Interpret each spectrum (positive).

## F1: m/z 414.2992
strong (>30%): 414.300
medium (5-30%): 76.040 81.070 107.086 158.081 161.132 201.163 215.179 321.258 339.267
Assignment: Ion formula C26H40NO3+; adduct and structure open. Likely class: Steroids and steroid derivatives. Confidence 1.00. Elutes at 3.4 min.
Fragment ions: 76.040 C2H6NO2+; 81.070 C6H9+; 107.086 C8H11+; 158.081 C7H12NO3+; 161.132 C12H17+; 201.163 C15H21+; 215.179 C16H23+; 321.258 C24H33+; 339.267 C24H35O+; 414.300 C26H40NO3+ precursor

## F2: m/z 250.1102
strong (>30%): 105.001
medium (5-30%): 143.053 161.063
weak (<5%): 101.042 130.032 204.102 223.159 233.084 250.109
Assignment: Ion formula C10H20NO4S+; adduct and structure open. Likely class: Carboxylic acids and derivatives. Confidence 1.00. Elutes at 3.7 min.
Fragment ions: 105.001 C3H5O2S+; 143.053 C7H11OS+; 161.063 C7H13O2S+; 250.109 C10H20NO4S+ precursor

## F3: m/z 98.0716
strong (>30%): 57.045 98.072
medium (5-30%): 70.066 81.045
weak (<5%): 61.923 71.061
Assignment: Ion formula C4H8N3+; adduct and structure open. Confidence 0.99. Elutes at 4.0 min.
Fragment ions: 57.045 C2H5N2+; 71.061 C3H7N2+; 81.045 C4H5N2+; 98.072 C4H8N3+ precursor

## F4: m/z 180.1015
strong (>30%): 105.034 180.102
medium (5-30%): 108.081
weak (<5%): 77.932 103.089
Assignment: Ion C10H14NO2+, likely [M+H]+ of C10H13NO2; structure open. Likely class: Benzene and substituted derivatives. Confidence 0.93. Elutes at 4.1 min.
Fragment ions: 105.034 C7H5O+; 108.081 C7H10N+; 180.102 C10H14NO2+ precursor

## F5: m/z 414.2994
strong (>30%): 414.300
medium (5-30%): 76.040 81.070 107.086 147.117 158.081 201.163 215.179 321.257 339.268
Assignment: Ion formula C26H40NO3+; adduct and structure open. Likely class: Steroids and steroid derivatives. Confidence 1.00. Elutes at 4.1 min.
Fragment ions: 76.040 C2H6NO2+; 81.070 C6H9+; 107.086 C8H11+; 147.117 C11H15+; 158.081 C7H12NO3+; 201.163 C15H21+; 215.179 C16H23+; 321.257 C24H33+; 339.268 C24H35O+; 414.300 C26H40NO3+ precursor

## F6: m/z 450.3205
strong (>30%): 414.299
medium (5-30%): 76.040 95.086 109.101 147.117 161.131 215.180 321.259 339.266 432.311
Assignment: Glycoursodeoxycholic acid, CC(CCC(=O)NCC(=O)O)C1CCC2C3C(O)CC4CC(O)CCC4(C)C3CCC12C or a close isomer (C26H43NO5, [M+H]+). Likely class: Steroids and steroid derivatives. Confidence 0.98. Elutes at 4.1 min.
Fragment ions: 76.040 C2H6NO2+; 95.086 C7H11+; 109.101 C8H13+; 147.117 C11H15+; 215.180 C16H23+; 321.259 C24H33+; 414.299 C26H40NO3+; 432.311 C26H42NO4+
Structure candidates for C26H43NO5 [M+H]+, most likely first: glycodeoxycholic acid, CC(CCC(=O)NCC(=O)O)C1CCC2C3CCC4CC(O)CCC4(C)C3CC(O)C12C (0.30); Glycoursodeoxycholic acid, CC(CCC(=O)NCC(=O)O)C1CCC2C3C(O)CC4CC(O)CCC4(C)C3CCC12C (0.11); something else (0.59)

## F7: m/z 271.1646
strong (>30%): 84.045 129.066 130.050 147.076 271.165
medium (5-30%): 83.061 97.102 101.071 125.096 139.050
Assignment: Ion C13H23N2O4+, likely [M+H]+ of C13H22N2O4; structure open. Likely class: Carboxylic acids and derivatives. Confidence 0.92. Elutes at 4.2 min.
Fragment ions: 83.061 C4H7N2+; 84.045 C4H6NO+; 97.102 C7H13+; 101.071 C4H9N2O+; 125.096 C8H13O+; 129.066 C5H9N2O2+; 130.050 C5H8NO3+; 139.050 C6H7N2O2+; 147.076 C5H11N2O3+; 271.165 C13H23N2O4+ precursor

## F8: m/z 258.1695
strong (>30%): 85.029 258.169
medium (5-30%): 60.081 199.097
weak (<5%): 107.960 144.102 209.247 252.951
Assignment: CAR 6:1, C13H23NO4, [M+H]+; acylcarnitine by its class-specific fragments. Elutes at 4.2 min.
Fragment ions: 60.081 C3H10N+; 85.029 C4H5O2+; 199.097 C10H15O4+; 258.169 C13H24NO4+ precursor

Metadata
Species: Homo sapiens
Mass spectrometer: Q-Exactive HF
Time: after training
Treatment: after mindfulness training
Project: Metabolomic and lipidomic analysis of mindfulness treatment
